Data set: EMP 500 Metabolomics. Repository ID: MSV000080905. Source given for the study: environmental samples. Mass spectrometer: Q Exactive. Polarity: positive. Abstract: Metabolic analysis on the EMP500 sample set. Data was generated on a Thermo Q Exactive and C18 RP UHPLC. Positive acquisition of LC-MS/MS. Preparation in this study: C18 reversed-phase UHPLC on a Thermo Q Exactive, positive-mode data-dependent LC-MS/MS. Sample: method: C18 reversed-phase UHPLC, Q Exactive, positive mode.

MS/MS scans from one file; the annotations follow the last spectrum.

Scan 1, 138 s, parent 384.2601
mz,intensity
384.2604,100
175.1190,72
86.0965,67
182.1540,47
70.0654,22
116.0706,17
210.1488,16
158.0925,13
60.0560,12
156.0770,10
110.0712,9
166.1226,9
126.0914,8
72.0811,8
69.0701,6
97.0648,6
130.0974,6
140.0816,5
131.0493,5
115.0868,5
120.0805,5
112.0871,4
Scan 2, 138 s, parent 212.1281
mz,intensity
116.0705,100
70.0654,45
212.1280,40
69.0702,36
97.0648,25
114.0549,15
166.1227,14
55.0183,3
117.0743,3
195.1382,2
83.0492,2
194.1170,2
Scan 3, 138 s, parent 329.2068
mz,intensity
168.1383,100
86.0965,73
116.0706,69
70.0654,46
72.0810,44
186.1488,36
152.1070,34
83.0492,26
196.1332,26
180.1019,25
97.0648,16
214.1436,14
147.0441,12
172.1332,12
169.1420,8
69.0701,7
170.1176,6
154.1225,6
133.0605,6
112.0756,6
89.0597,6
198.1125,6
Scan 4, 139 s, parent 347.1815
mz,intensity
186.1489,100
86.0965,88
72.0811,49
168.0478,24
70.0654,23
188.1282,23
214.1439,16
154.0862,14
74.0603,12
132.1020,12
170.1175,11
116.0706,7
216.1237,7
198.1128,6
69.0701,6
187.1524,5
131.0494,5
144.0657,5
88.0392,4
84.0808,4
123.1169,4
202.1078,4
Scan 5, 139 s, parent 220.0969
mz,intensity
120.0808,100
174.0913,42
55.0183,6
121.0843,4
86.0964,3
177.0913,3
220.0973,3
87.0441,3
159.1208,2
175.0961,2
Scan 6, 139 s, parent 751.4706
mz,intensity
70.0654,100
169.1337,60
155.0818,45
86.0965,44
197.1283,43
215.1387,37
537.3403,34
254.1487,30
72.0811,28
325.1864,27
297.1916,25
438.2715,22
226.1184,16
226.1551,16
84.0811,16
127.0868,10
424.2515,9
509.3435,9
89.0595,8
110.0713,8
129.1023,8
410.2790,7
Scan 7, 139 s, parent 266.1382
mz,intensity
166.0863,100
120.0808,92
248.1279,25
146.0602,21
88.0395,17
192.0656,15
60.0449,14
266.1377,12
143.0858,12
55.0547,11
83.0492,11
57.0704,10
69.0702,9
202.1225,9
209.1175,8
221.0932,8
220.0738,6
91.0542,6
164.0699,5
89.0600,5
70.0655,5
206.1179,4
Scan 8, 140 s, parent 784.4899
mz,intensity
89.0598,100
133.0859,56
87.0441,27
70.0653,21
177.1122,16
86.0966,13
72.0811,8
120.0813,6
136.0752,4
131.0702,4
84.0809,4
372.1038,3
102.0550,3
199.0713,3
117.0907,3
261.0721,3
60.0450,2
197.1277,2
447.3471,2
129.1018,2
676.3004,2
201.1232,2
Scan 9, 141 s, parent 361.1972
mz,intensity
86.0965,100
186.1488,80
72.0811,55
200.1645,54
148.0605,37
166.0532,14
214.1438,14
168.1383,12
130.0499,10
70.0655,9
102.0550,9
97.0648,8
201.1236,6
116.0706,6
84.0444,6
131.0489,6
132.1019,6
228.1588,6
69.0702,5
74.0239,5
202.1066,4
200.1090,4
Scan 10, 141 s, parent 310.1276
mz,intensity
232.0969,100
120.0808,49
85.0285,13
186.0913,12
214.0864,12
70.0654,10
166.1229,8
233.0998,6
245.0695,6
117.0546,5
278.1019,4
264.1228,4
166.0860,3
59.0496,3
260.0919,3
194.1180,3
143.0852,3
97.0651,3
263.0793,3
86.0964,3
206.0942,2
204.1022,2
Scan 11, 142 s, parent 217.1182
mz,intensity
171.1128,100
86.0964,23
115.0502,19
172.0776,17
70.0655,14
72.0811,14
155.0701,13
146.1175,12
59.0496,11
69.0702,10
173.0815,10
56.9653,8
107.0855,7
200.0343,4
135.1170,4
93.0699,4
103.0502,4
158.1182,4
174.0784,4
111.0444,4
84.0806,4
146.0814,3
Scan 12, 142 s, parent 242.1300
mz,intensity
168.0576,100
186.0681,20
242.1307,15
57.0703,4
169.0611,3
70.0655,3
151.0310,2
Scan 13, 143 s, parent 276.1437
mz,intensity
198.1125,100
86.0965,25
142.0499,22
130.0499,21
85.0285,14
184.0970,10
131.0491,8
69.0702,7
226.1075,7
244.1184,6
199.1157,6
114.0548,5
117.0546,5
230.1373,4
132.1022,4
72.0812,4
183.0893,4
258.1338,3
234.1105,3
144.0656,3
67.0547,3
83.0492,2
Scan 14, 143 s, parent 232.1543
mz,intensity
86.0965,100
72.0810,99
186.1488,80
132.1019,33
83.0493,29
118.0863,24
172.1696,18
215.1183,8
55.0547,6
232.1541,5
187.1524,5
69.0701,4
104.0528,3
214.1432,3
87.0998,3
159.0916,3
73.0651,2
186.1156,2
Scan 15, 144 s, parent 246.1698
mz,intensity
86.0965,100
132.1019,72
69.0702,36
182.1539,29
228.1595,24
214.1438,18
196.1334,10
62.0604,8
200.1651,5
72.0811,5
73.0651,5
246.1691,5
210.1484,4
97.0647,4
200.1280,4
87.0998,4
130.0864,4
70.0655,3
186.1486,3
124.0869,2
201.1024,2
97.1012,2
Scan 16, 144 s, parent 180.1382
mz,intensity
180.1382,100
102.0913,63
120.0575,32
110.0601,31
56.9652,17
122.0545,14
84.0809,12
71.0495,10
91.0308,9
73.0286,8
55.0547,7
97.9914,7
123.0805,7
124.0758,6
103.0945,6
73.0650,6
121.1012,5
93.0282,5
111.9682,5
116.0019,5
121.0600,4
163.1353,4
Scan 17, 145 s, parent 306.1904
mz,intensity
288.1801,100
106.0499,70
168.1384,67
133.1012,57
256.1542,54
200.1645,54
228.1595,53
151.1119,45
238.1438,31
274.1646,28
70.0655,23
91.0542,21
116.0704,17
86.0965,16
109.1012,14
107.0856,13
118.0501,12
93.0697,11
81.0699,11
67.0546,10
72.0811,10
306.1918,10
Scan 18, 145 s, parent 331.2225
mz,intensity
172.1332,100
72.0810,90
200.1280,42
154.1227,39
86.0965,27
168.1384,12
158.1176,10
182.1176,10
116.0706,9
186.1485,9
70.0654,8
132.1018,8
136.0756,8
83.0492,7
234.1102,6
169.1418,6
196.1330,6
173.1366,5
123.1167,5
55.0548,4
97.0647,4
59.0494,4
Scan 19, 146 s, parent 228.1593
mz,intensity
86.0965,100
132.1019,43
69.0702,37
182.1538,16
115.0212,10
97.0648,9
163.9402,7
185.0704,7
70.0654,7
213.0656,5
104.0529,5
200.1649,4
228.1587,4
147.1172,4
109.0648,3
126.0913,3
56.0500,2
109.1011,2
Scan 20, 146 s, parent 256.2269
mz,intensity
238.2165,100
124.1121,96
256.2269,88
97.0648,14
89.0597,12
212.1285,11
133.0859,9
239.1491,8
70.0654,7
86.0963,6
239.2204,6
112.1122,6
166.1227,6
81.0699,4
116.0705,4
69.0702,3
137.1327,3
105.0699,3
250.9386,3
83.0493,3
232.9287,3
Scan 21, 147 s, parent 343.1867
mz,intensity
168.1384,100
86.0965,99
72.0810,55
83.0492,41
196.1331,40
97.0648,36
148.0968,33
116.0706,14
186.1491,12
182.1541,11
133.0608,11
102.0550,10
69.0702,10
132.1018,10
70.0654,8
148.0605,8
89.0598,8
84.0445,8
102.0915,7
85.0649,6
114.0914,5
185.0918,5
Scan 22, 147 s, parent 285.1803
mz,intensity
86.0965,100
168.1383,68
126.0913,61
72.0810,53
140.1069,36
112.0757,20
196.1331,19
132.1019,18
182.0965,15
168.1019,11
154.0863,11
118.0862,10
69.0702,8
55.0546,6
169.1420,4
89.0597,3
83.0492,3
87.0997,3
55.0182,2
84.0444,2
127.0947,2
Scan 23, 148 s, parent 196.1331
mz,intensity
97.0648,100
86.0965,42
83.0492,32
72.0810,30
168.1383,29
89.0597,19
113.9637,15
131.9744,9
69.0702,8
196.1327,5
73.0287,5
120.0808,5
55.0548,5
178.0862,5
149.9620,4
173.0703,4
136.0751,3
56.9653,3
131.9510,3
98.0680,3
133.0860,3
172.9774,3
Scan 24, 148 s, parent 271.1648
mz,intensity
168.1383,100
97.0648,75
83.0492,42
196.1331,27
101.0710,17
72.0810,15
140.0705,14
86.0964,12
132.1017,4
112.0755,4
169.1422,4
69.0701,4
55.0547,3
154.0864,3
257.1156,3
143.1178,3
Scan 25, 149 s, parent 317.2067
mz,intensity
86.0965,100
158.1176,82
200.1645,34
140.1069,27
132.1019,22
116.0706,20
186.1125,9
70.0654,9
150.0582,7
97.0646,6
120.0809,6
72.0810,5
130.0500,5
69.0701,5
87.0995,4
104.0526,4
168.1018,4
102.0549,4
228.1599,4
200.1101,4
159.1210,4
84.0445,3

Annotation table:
1 (384.2601): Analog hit: leucylisoleucylarginine | CCC(C)C(NC(=O)C(N)CC(C)C)C(=O)NC(CCCN=C(N)N)C(=O)O | [M+H]+ | delta -17.0265 | -H3N. 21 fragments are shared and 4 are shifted. That gives C18H34N5O4+. Probably ammonia lost, in the source or from an ammonium adduct; the site is not known. The scaffold is a hypothesis.
Peak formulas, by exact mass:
- 69.0701 C5H9+
- 70.0654 C4H8N+
- 72.0811 C4H10N+
- 86.0965 C5H12N+
- 110.0712 C5H8N3+
- 112.0871 C5H10N3+
- 115.0868 C5H11N2O+
- 116.0706 C5H10NO2+
- 120.0805 C8H10N+
- 130.0974 C5H12N3O+
- 140.0816 C6H10N3O+
- 156.0770 C6H10N3O2+
- 158.0925 C6H12N3O2+
- 175.1190 C6H15N4O2+
- 182.1540 C11H20NO+
- 210.1488 C12H20NO2+
- 384.2604 C18H34N5O4+ (precursor)
2 (212.1281): Likely formula C11H17NO3 ([M+H]+, ion C11H18NO3+). Likely class: Carboxylic acids and derivatives.
Peak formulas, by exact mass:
- 69.0702 C5H9+
- 70.0654 C4H8N+
- 97.0648 C6H9O+
- 114.0549 C5H8NO2+ (C6H10O lost)
- 116.0705 C5H10NO2+ (C6H8O lost)
- 166.1227 C10H16NO+ (CH2O2 lost)
- 212.1280 C11H18NO3+ (precursor)
Chance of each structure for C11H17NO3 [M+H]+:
- CCCC=CC(=O)N1CCCC1C(=O)O (in silico): 0.13
- something else: 0.87
3 (329.2068): Likely formula C16H28N2O5 ([M+H]+, ion C16H29N2O5+).
Peak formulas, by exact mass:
- 69.0701 C5H9+
- 70.0654 C4H8N+
- 72.0810 C4H10N+
- 83.0492 C5H7O+
- 86.0965 C5H12N+
- 89.0597 C4H9O2+
- 97.0648 C6H9O+
- 112.0756 C6H10NO+
- 116.0706 C5H10NO2+
- 133.0605 C4H9N2O3+
- 147.0441 C9H7O2+
- 152.1070 C9H14NO+
- 154.1225 C9H16NO+
- 168.1383 C10H18NO+
- 170.1176 C9H16NO2+
- 172.1332 C9H18NO2+
- 180.1019 C10H14NO2+
- 186.1488 C10H20NO2+
- 196.1332 C11H18NO2+
- 198.1125 C10H16NO3+
- 214.1436 C11H20NO3+
4 (347.1815): Likely formula C15H26N2O7 ([M+H]+, ion C15H27N2O7+).
Peak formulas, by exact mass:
- 69.0701 C5H9+
- 70.0654 C4H8N+
- 72.0811 C4H10N+
- 74.0603 C3H8NO+
- 84.0808 C5H10N+
- 86.0965 C5H12N+
- 88.0392 C3H6NO2+
- 116.0706 C5H10NO2+
- 123.1169 C9H15+
- 131.0494 C9H7O+
- 132.1020 C6H14NO2+
- 144.0657 C6H10NO3+
- 154.0862 C8H12NO2+
- 170.1175 C9H16NO2+
- 186.1489 C10H20NO2+
- 188.1282 C9H18NO3+
- 198.1128 C10H16NO3+
- 214.1439 C11H20NO3+
- 216.1237 C10H18NO4+
5 (220.0969): Composition C12H14NO3+; not identified further.
Peak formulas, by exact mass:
- 55.0183 C3H3O+
- 120.0808 C8H10N+
- 174.0913 C11H12NO+ (CH2O2 lost)
- 220.0973 C12H14NO3+ (precursor)
6 (751.4706): Likely formula C36H62N8O9 ([M+H]+, ion C36H63N8O9+).
Peak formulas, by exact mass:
- 70.0654 C4H8N+
- 72.0811 C4H10N+
- 84.0811 C5H10N+
- 86.0965 C5H12N+
- 110.0713 C5H8N3+
- 127.0868 C6H11N2O+
- 129.1023 C6H13N2O+
- 155.0818 C7H11N2O2+
- 169.1337 C9H17N2O+
- 197.1283 C10H17N2O2+
- 215.1387 C10H19N2O3+
- 226.1184 C10H16N3O3+
- 226.1551 C11H20N3O2+
- 424.2515 C15H34N7O7+
7 (266.1382): Composition C14H20NO4+; not identified further.
Peak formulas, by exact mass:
- 55.0547 C4H7+
- 57.0704 C4H9+
- 60.0449 C2H6NO+
- 69.0702 C5H9+
- 70.0655 C4H8N+
- 83.0492 C5H7O+
- 88.0395 C3H6NO2+
- 91.0542 C7H7+
- 120.0808 C8H10N+
- 143.0858 C11H11+
- 146.0602 C9H8NO+
- 164.0699 C9H10NO2+
- 166.0863 C9H12NO2+
- 192.0656 C10H10NO3+ (C4H10O lost)
- 202.1225 C13H16NO+ (CH2O2 + H2O lost)
- 206.1179 C12H16NO2+ (C2H4O2 lost)
- 209.1175 C12H17O3+ (C2H3NO lost)
- 248.1279 C14H18NO3+ (H2O lost)
- 266.1377 C14H20NO4+ (precursor)
8 (784.4899): Composition C34H74NO18+; not identified further.
Peak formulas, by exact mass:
- 87.0441 C4H7O2+
- 89.0598 C4H9O2+
- 133.0859 C6H13O3+
- 177.1122 C8H17O4+
9 (361.1972): Likely formula C16H28N2O7 ([M+H]+, ion C16H29N2O7+).
Peak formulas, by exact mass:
- 69.0702 C5H9+
- 70.0655 C4H8N+
- 72.0811 C4H10N+
- 74.0239 C2H4NO2+
- 84.0444 C4H6NO+
- 86.0965 C5H12N+
- 97.0648 C6H9O+
- 102.0550 C4H8NO2+
- 116.0706 C5H10NO2+
- 130.0499 C5H8NO3+
- 131.0489 C9H7O+
- 132.1019 C6H14NO2+
- 148.0605 C5H10NO4+
- 166.0532 C11H6N2+•
- 168.1383 C10H18NO+
- 186.1488 C10H20NO2+
- 200.1645 C11H22NO2+
- 201.1236 C9H17N2O3+
- 202.1066 C9H16NO4+
- 214.1438 C11H20NO3+
- 228.1588 C12H22NO3+
10 (310.1276): Likely formula C15H19NO6 ([M+H]+, ion C15H20NO6+).
Peak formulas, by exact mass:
- 70.0654 C4H8N+
- 85.0285 C4H5O2+
- 117.0546 C5H9O3+
- 120.0808 C8H10N+
- 166.1229 C10H16NO+
- 186.0913 C12H12NO+
- 214.0864 C13H12NO2+ (C2H8O4 lost)
- 232.0969 C13H14NO3+ (C2H6O3 lost)
- 278.1019 C14H16NO5+ (CH4O lost)
11 (217.1182): Likely formula C9H16N2O4 ([M+H]+, ion C9H17N2O4+).
Peak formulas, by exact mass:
- 59.0496 C3H7O+
- 69.0702 C5H9+
- 70.0655 C4H8N+
- 72.0811 C4H10N+
- 86.0964 C5H12N+
- 93.0699 C7H9+
- 107.0855 C8H11+
- 115.0502 C4H7N2O2+
- 146.1175 C7H16NO2+ (C2HNO2 lost)
- 155.0701 C8H11O3+ (CH6N2O lost)
- 171.1128 C8H15N2O2+ (CH2O2 lost)
- 173.0815 C8H13O4+ (CH4N2 lost)
12 (242.1300): C13H20ClNO, seen as [M+H]+; assigned to threo-Dihydrobupropion, CC(NC(C)(C)C)C(O)c1cccc(Cl)c1.
Peak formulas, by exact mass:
- 57.0703 C4H9+ (piece *C(C)(C)C)
- 168.0576 C9H11ClN+ (C4H10O lost)
- 186.0681 C9H13ClNO+ (piece *NC(C)C(O)c1cccc(Cl)c1)
- 242.1307 C13H21ClNO+ (precursor)
Chance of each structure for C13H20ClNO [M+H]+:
- threo-Dihydrobupropion, CC(NC(C)(C)C)C(O)c1cccc(Cl)c1: 0.96
- something else: 0.04
13 (276.1437): Likely formula C12H21NO6 ([M+H]+, ion C12H22NO6+).
Peak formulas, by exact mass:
- 69.0702 C5H9+
- 85.0285 C4H5O2+
- 86.0965 C5H12N+
- 114.0548 C5H8NO2+
- 117.0546 C5H9O3+
- 130.0499 C5H8NO3+
- 131.0491 C9H7O+
- 142.0499 C6H8NO3+
- 184.0970 C9H14NO3+ (C3H8O3 lost)
- 198.1125 C10H16NO3+ (C2H6O3 lost)
- 226.1075 C11H16NO4+ (CH6O2 lost)
- 244.1184 C11H18NO5+ (CH4O lost)
14 (232.1543): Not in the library, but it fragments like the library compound (CCCC(NC(=O)CC)C(=O)O) offset by +58.0419 = +C3H6O. (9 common, 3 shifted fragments) Likely C11H21NO4, observed as [M+H]+. The link is tentative.
Peak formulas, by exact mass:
- 55.0547 C4H7+
- 69.0701 C5H9+
- 72.0810 C4H10N+
- 86.0965 C5H12N+
- 118.0863 C5H12NO2+
- 132.1019 C6H14NO2+
- 186.1488 C10H20NO2+ (CH2O2 lost)
- 214.1432 C11H20NO3+ (H2O lost)
- 232.1541 C11H22NO4+ (precursor)
15 (246.1698): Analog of 3-hydroxypentanoyl leucine (CCC(O)CC(=O)NC(CC(C)C)C(=O)O); mass difference +14.0157, +CH2. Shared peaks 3, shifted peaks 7. Ion C12H24NO4+, neutral C12H23NO4. Most simply one more CH2 (methylated form or homolog), position undetermined. The formula is firmer than the structure.
Peak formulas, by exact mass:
- 69.0702 C5H9+
- 73.0651 C4H9O+
- 86.0965 C5H12N+
- 97.0647 C6H9O+
- 130.0864 C6H12NO2+
- 132.1019 C6H14NO2+
- 182.1539 C11H20NO+ (CH2O2 + H2O lost)
- 186.1486 C10H20NO2+ (C2H4O2 lost)
- 196.1334 C11H18NO2+ (CH6O2 lost)
- 200.1651 C11H22NO2+ (CH2O2 lost)
- 210.1484 C12H20NO2+ (2 H2O lost)
- 214.1438 C11H20NO3+ (CH4O lost)
- 228.1595 C12H22NO3+ (H2O lost)
- 246.1691 C12H24NO4+ (precursor)
16 (180.1382): Composition C11H18NO+; not identified further.
Peak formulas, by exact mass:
- 55.0547 C4H7+
- 71.0495 C4H7O+
- 73.0650 C4H9O+
- 84.0809 C5H10N+ (C6H8O lost)
- 102.0913 C5H12NO+ (C6H6 lost)
- 110.0601 C6H8NO+ (C5H10 lost)
- 120.0575 C8H8O+•
- 121.1012 C9H13+ (C2H5NO lost)
- 123.0805 C8H11O+ (C3H7N lost)
- 124.0758 C7H10NO+ (C4H8 lost)
- 180.1382 C11H18NO+ (precursor)
17 (306.1904): Likely formula C14H27NO6 ([M+H]+, ion C14H28NO6+).
Peak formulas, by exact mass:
- 67.0546 C5H7+
- 70.0655 C4H8N+
- 72.0811 C4H10N+
- 81.0699 C6H9+
- 86.0965 C5H12N+
- 91.0542 C7H7+
- 93.0697 C7H9+
- 106.0499 C3H8NO3+
- 107.0856 C8H11+
- 109.1012 C8H13+
- 116.0704 C5H10NO2+
- 118.0501 C4H8NO3+
- 133.1012 C10H13+
- 151.1119 C10H15O+
- 168.1384 C10H18NO+
- 200.1645 C11H22NO2+
- 228.1595 C12H22NO3+ (C2H6O3 lost)
- 238.1438 C13H20NO3+ (CH8O3 lost)
- 256.1542 C13H22NO4+ (CH6O2 lost)
- 274.1646 C13H24NO5+ (CH4O lost)
- 288.1801 C14H26NO5+ (H2O lost)
- 306.1918 C14H28NO6+ (precursor)
18 (331.2225): Likely formula C16H30N2O5 ([M+H]+, ion C16H31N2O5+).
Peak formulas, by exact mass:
- 55.0548 C4H7+
- 70.0654 C4H8N+
- 72.0810 C4H10N+
- 83.0492 C5H7O+
- 86.0965 C5H12N+
- 97.0647 C6H9O+
- 116.0706 C5H10NO2+
- 123.1167 C9H15+
- 132.1018 C6H14NO2+
- 136.0756 C8H10NO+
- 154.1227 C9H16NO+
- 158.1176 C8H16NO2+
- 168.1384 C10H18NO+
- 172.1332 C9H18NO2+
- 182.1176 C10H16NO2+
- 186.1485 C10H20NO2+
- 196.1330 C11H18NO2+
- 200.1280 C10H18NO3+
19 (228.1593): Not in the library, but it fragments like FA 8:2 amide of leucine offset by -26.0157 = -C2H2. 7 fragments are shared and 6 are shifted. Formula C12H21NO3, [M+H]+. Suggests C2H2 fewer. The formula is firmer than the structure. Possibly an in-source product of 15.
Peak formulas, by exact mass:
- 69.0702 C5H9+
- 86.0965 C5H12N+
- 97.0648 C6H9O+
- 109.1011 C8H13+
- 126.0913 C7H12NO+
- 132.1019 C6H14NO2+ (C6H8O lost)
- 182.1538 C11H20NO+ (CH2O2 lost)
- 228.1587 C12H22NO3+ (precursor)
20 (256.2269): Composition C15H30NO2+; not identified further.
Peak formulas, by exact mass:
- 70.0654 C4H8N+
- 81.0699 C6H9+
- 86.0963 C5H12N+
- 97.0648 C6H9O+
- 112.1122 C7H14N+
- 124.1121 C8H14N+
- 238.2165 C15H28NO+ (H2O lost)
- 256.2269 C15H30NO2+ (precursor)
21 (343.1867): Likely formula C16H26N2O6 ([M+H]+, ion C16H27N2O6+).
Peak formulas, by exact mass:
- 69.0702 C5H9+
- 70.0654 C4H8N+
- 72.0810 C4H10N+
- 83.0492 C5H7O+
- 84.0445 C4H6NO+
- 85.0649 C5H9O+
- 86.0965 C5H12N+
- 89.0598 C4H9O2+
- 97.0648 C6H9O+
- 102.0550 C4H8NO2+
- 102.0915 C5H12NO+
- 114.0914 C6H12NO+
- 116.0706 C5H10NO2+
- 132.1018 C6H14NO2+
- 133.0608 C4H9N2O3+
- 148.0605 C5H10NO4+
- 148.0968 C6H14NO3+
- 168.1384 C10H18NO+
- 182.1541 C11H20NO+
- 185.0918 C8H13N2O3+
- 186.1491 C10H20NO2+
- 196.1331 C11H18NO2+
22 (285.1803): Likely formula C14H24N2O4 ([M+H]+, ion C14H25N2O4+). Likely class: Carboxylic acids and derivatives.
Peak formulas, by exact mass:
- 55.0546 C4H7+
- 69.0702 C5H9+
- 72.0810 C4H10N+
- 86.0965 C5H12N+
- 112.0757 C6H10NO+
- 118.0862 C5H12NO2+
- 126.0913 C7H12NO+
- 132.1019 C6H14NO2+
- 140.1069 C8H14NO+
- 154.0863 C8H12NO2+
- 168.1019 C9H14NO2+
- 168.1383 C10H18NO+
- 182.0965 C13H12N+
- 196.1331 C11H18NO2+ (C3H7NO2 lost)
23 (196.1331): Composition C11H18NO2+; not identified further.
Peak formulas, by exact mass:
- 55.0548 C4H7+
- 69.0702 C5H9+
- 72.0810 C4H10N+
- 73.0287 C3H5O2+
- 83.0492 C5H7O+
- 86.0965 C5H12N+
- 97.0648 C6H9O+ (C5H9NO lost)
- 120.0808 C8H10N+ (C3H8O2 lost)
- 168.1383 C10H18NO+ (CO lost)
- 196.1327 C11H18NO2+ (precursor)
24 (271.1648): Likely formula C13H22N2O4 ([M+H]+, ion C13H23N2O4+).
Peak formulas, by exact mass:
- 72.0810 C4H10N+
- 83.0492 C5H7O+
- 86.0964 C5H12N+
- 97.0648 C6H9O+
- 101.0710 C4H9N2O+
- 132.1017 C6H14NO2+
- 140.0705 C7H10NO2+
- 168.1383 C10H18NO+
- 196.1331 C11H18NO2+ (C2H5NO2 lost)
Chance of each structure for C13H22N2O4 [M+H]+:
- CCCC=CC(=O)NC(C(=O)NCC(=O)O)C(C)C (in silico): 0.09
- CCCC=CC(=O)NCC(=O)NC(C(=O)O)C(C)C (in silico): 0.04
- something else: 0.87
25 (317.2067): Likely formula C15H28N2O5 ([M+H]+, ion C15H29N2O5+).
Peak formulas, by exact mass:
- 69.0701 C5H9+
- 70.0654 C4H8N+
- 72.0810 C4H10N+
- 86.0965 C5H12N+
- 97.0646 C6H9O+
- 116.0706 C5H10NO2+
- 120.0809 C8H10N+
- 130.0500 C5H8NO3+
- 132.1019 C6H14NO2+
- 140.1069 C8H14NO+
- 158.1176 C8H16NO2+
- 168.1018 C9H14NO2+
- 186.1125 C9H16NO3+
- 200.1645 C11H22NO2+
